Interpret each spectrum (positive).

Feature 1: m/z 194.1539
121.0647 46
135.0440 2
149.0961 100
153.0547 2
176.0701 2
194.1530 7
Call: Composition C12H20NO+; not identified further. Observed at 4.3 min.
Assigned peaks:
121.0647 = C8H9O+
149.0961 = C10H13O+
194.1530 = C12H20NO+ (precursor)

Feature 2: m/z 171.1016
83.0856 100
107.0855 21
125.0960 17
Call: Composition C9H15O3+; not identified further. Likely class: Lactones. Observed at 4.3 min.
Assigned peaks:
83.0856 = C6H11+
107.0855 = C8H11+
125.0960 = C8H13O+

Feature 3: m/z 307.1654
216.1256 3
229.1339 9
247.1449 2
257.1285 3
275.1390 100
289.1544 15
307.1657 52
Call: Ion C16H23N2O4+, likely [M+H]+ of C16H22N2O4; structure open. Observed at 4.3 min.
Assigned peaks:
229.1339 = C14H17N2O+
275.1390 = C15H19N2O3+
289.1544 = C16H21N2O3+
307.1657 = C16H23N2O4+ (precursor)

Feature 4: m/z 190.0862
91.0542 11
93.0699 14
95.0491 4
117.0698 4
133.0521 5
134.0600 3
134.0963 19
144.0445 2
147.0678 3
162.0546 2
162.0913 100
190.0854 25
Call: Composition C11H12NO2+; not identified further. Observed at 4.3 min.
Assigned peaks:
91.0542 = C7H7+
93.0699 = C7H9+
134.0963 = C9H12N+
162.0913 = C10H12NO+
190.0854 = C11H12NO2+ (precursor)

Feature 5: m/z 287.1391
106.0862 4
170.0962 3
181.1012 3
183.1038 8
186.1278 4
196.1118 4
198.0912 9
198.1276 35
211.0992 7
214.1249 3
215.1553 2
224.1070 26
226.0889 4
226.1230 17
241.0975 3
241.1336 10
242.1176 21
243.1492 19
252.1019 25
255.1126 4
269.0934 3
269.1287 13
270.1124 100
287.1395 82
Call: Ion C16H19N2O3+, likely [M+H]+ of C16H18N2O3; structure open. Observed at 4.4 min.
Assigned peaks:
186.1278 = C13H16N+
196.1118 = C14H14N+
198.0912 = C13H12NO+
198.1276 = C14H16N+
224.1070 = C15H14NO+
226.1230 = C15H16NO+
241.1336 = C15H17N2O+
242.1176 = C15H16NO2+
243.1492 = C15H19N2O+
252.1019 = C16H14NO2+
269.1287 = C16H17N2O2+
270.1124 = C16H16NO3+
287.1395 = C16H19N2O3+ (precursor)

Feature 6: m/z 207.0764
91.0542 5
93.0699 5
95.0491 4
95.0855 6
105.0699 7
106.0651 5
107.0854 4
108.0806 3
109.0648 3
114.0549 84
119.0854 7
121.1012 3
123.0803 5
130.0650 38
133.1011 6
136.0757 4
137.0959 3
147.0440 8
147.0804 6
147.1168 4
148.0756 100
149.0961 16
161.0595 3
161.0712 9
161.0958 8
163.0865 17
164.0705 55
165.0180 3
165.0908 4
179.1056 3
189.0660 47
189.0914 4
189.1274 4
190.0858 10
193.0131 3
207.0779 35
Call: Composition C10H11N2O3+; not identified further. Observed at 4.4 min.
Assigned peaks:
91.0542 = C7H7+
93.0699 = C7H9+
95.0855 = C7H11+
105.0699 = C8H9+
106.0651 = C7H8N+
107.0854 = C8H11+
114.0549 = C5H8NO2+
119.0854 = C9H11+
123.0803 = C8H11O+
130.0650 = C9H8N+
147.0440 = C9H7O2+
148.0756 = C9H10NO+
161.0712 = C9H9N2O+
163.0865 = C9H11N2O+
164.0705 = C9H10NO2+
189.0660 = C10H9N2O2+
207.0779 = C10H11N2O3+ (precursor)

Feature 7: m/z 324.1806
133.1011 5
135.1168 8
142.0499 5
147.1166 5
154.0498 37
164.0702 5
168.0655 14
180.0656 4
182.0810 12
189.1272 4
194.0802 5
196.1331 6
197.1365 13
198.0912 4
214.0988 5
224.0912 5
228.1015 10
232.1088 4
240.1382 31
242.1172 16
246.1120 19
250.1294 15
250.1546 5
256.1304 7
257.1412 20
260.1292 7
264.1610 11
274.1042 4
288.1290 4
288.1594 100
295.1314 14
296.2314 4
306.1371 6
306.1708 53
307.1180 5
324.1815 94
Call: Ion C17H26NO5+, likely [M+H]+ of C17H25NO5; structure open. Observed at 4.4 min.
Assigned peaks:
133.1011 = C10H13+
135.1168 = C10H15+
142.0499 = C6H8NO3+
147.1166 = C11H15+
154.0498 = C7H8NO3+
164.0702 = C9H10NO2+
168.0655 = C8H10NO3+
182.0810 = C9H12NO3+
189.1272 = C13H17O+
194.0802 = C10H12NO3+
196.1331 = C11H18NO2+
224.0912 = C11H14NO4+
228.1015 = C14H14NO2+
240.1382 = C16H18NO+
242.1172 = C15H16NO2+
246.1120 = C14H16NO3+
257.1412 = C16H19NO2+•
288.1594 = C17H22NO3+
306.1708 = C17H24NO4+
324.1815 = C17H26NO5+ (precursor)

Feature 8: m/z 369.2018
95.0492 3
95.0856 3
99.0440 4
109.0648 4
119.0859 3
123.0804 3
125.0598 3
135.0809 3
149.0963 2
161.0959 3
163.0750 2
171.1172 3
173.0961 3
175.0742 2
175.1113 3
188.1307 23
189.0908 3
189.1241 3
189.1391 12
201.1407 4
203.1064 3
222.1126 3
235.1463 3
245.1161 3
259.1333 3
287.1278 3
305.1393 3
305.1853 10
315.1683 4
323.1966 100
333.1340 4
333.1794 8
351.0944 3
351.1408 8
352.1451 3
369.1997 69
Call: Ion C18H29N2O6+, likely [M+H]+ of C18H28N2O6; structure open. Observed at 4.5 min.
Assigned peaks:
188.1307 = C12H16N2+•
189.1391 = C12H17N2+
305.1853 = C17H25N2O3+
323.1966 = C17H27N2O4+
369.1997 = C18H29N2O6+ (precursor)

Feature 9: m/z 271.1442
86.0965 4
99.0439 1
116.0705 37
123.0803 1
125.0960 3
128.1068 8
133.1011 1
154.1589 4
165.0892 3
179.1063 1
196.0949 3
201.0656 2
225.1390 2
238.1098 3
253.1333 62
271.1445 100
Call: Tentative composition C16H19N2O2+. Observed at 4.5 min.
Assigned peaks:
86.0965 = C5H12N+
116.0705 = C5H10NO2+
125.0960 = C8H13O+
128.1068 = C7H14NO+
253.1333 = C16H17N2O+
271.1445 = C16H19N2O2+ (precursor)

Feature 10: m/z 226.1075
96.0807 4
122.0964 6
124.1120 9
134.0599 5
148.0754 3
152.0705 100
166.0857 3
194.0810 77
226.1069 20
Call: Composition C11H16NO4+; not identified further. Observed at 4.5 min.
Assigned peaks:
122.0964 = C8H12N+
124.1120 = C8H14N+
134.0599 = C8H8NO+
152.0705 = C8H10NO2+
194.0810 = C10H12NO3+
226.1069 = C11H16NO4+ (precursor)

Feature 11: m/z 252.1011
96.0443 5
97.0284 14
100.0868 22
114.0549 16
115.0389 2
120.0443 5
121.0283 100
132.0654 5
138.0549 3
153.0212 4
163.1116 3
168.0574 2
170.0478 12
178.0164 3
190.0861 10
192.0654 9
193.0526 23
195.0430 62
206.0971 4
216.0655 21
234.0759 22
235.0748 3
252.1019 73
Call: [M+H]+ of C11H14ClN5: Cycloguanil, CC1(C)N=C(N)N=C(N)N1c1ccc(Cl)cc1, or an isomer much like it. Observed at 4.6 min.
Structure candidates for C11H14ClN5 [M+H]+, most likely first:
Cycloguanil, CC1(C)N=C(N)N=C(N)N1c1ccc(Cl)cc1, p=46%
1-(3-chlorophenyl)-6,6-dimethyl-1,3,5-triazine-2,4-diamine, CC1(C)N=C(N)N=C(N)N1c1cccc(Cl)c1, p=7%
something else, p=47%
Assigned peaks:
100.0868 = C4H10N3+
153.0212 = C7H6ClN2+
170.0478 = C7H9ClN3+
193.0526 = C10H10ClN2+
195.0430 = C8H8ClN4+
252.1019 = C11H15ClN5+ (precursor)

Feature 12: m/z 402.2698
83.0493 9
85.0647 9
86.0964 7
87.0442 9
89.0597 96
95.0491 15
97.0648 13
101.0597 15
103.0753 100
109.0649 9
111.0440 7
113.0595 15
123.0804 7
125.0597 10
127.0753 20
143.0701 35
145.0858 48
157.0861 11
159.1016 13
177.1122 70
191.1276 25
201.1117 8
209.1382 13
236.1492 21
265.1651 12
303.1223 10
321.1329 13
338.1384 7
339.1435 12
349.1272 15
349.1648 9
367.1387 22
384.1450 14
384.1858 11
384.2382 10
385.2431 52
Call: Ion C17H40NO9+, likely [M+NH4]+ of C17H36O9; structure open. Observed at 4.6 min.
Assigned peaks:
83.0493 = C5H7O+
85.0647 = C5H9O+
87.0442 = C4H7O2+
89.0597 = C4H9O2+
95.0491 = C6H7O+
97.0648 = C6H9O+
101.0597 = C5H9O2+
103.0753 = C5H11O2+
109.0649 = C7H9O+
111.0440 = C6H7O2+
113.0595 = C6H9O2+
123.0804 = C8H11O+
125.0597 = C7H9O2+
127.0753 = C7H11O2+
143.0701 = C7H11O3+
145.0858 = C7H13O3+
157.0861 = C8H13O3+
159.1016 = C8H15O3+
177.1122 = C8H17O4+
191.1276 = C9H19O4+
201.1117 = C10H17O4+
209.1382 = C9H21O5+
385.2431 = C17H37O9+

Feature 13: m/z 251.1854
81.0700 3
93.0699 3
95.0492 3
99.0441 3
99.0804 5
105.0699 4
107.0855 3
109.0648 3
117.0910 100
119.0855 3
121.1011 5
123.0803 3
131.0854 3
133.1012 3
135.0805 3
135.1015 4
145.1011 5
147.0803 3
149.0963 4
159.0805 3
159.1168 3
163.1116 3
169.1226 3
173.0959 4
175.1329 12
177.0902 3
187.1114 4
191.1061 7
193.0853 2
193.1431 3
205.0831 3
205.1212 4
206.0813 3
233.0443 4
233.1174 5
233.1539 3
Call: Ion C12H27O5+, likely [M+H]+ of C12H26O5; structure open. Observed at 4.6 min.
Assigned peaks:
99.0804 = C6H11O+
117.0910 = C6H13O2+
149.0963 = C10H13O+
175.1329 = C9H19O3+

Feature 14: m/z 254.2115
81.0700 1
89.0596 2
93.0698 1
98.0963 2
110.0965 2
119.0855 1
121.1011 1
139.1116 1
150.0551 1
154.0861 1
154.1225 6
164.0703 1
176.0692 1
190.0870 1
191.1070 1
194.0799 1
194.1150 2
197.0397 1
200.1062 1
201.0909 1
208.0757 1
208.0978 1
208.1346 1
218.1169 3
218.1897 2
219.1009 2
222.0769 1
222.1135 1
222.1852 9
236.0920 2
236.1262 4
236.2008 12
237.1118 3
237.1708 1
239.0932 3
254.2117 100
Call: Composition C15H28NO2+; not identified further. Observed at 4.6 min.
Assigned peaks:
81.0700 = C6H9+
93.0698 = C7H9+
98.0963 = C6H12N+
110.0965 = C7H12N+
119.0855 = C9H11+
139.1116 = C9H15O+
154.0861 = C8H12NO2+
154.1225 = C9H16NO+
218.1897 = C15H24N+
222.1852 = C14H24NO+
236.2008 = C15H26NO+
254.2117 = C15H28NO2+ (precursor)

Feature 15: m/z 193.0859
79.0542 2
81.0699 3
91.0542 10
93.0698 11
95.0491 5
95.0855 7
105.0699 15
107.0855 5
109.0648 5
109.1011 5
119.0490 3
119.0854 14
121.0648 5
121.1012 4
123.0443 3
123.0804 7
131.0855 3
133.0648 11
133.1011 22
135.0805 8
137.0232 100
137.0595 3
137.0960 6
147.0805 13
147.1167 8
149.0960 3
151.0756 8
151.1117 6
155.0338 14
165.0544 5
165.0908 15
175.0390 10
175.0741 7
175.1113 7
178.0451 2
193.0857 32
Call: Composition C11H13O3+; not identified further. Observed at 4.6 min.
Assigned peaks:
91.0542 = C7H7+
93.0698 = C7H9+
95.0491 = C6H7O+
95.0855 = C7H11+
105.0699 = C8H9+
107.0855 = C8H11+
109.0648 = C7H9O+
109.1011 = C8H13+
119.0854 = C9H11+
121.0648 = C8H9O+
123.0804 = C8H11O+
133.0648 = C9H9O+
135.0805 = C9H11O+
137.0232 = C7H5O3+
137.0960 = C9H13O+
147.0805 = C10H11O+
151.0756 = C9H11O2+
165.0544 = C9H9O3+
165.0908 = C10H13O2+
193.0857 = C11H13O3+ (precursor)

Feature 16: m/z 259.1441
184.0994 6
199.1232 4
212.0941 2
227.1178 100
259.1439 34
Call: Ion C15H19N2O2+, likely [M+H]+ of C15H18N2O2; structure open. Observed at 4.6 min.
Assigned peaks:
199.1232 = C13H15N2+
227.1178 = C14H15N2O+
259.1439 = C15H19N2O2+ (precursor)

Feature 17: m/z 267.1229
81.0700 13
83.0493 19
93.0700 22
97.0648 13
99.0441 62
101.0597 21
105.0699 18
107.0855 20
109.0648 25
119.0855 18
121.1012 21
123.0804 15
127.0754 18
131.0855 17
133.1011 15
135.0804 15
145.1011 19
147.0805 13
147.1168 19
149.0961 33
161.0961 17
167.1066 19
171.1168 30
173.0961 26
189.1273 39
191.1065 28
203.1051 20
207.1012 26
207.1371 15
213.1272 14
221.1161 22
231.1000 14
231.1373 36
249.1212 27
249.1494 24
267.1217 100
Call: Composition C14H19O5+; not identified further. Observed at 4.7 min.
Assigned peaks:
81.0700 = C6H9+
83.0493 = C5H7O+
93.0700 = C7H9+
97.0648 = C6H9O+
99.0441 = C5H7O2+
101.0597 = C5H9O2+
105.0699 = C8H9+
107.0855 = C8H11+
109.0648 = C7H9O+
119.0855 = C9H11+
123.0804 = C8H11O+
127.0754 = C7H11O2+
131.0855 = C10H11+
133.1011 = C10H13+
135.0804 = C9H11O+
145.1011 = C11H13+
147.0805 = C10H11O+
147.1168 = C11H15+
149.0961 = C10H13O+
161.0961 = C11H13O+
167.1066 = C10H15O2+
171.1168 = C13H15+
173.0961 = C12H13O+
189.1273 = C13H17O+
191.1065 = C12H15O2+
207.1012 = C12H15O3+
267.1217 = C14H19O5+ (precursor)

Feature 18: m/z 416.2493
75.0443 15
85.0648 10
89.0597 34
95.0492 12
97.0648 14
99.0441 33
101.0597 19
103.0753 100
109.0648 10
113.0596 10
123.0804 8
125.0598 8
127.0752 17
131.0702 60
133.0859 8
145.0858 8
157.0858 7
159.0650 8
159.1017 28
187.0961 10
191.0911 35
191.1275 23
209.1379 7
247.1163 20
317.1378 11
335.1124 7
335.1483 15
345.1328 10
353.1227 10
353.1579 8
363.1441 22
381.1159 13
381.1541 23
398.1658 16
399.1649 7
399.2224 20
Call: Ion C17H38NO10+, likely [M+NH4]+ of C17H34O10; structure open. Observed at 4.7 min.
Assigned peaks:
75.0443 = C3H7O2+
85.0648 = C5H9O+
89.0597 = C4H9O2+
95.0492 = C6H7O+
97.0648 = C6H9O+
99.0441 = C5H7O2+
101.0597 = C5H9O2+
103.0753 = C5H11O2+
109.0648 = C7H9O+
113.0596 = C6H9O2+
123.0804 = C8H11O+
125.0598 = C7H9O2+
127.0752 = C7H11O2+
131.0702 = C6H11O3+
133.0859 = C6H13O3+
145.0858 = C7H13O3+
157.0858 = C8H13O3+
159.0650 = C7H11O4+
159.1017 = C8H15O3+
187.0961 = C9H15O4+
191.0911 = C8H15O5+
191.1275 = C9H19O4+
209.1379 = C9H21O5+
399.2224 = C17H35O10+

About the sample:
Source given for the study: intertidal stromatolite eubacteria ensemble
Acquired on: Q Exactive
Setting: stromatolite barrage pool
Material: pool water (dissolved organic matter)
Site: S10
Method: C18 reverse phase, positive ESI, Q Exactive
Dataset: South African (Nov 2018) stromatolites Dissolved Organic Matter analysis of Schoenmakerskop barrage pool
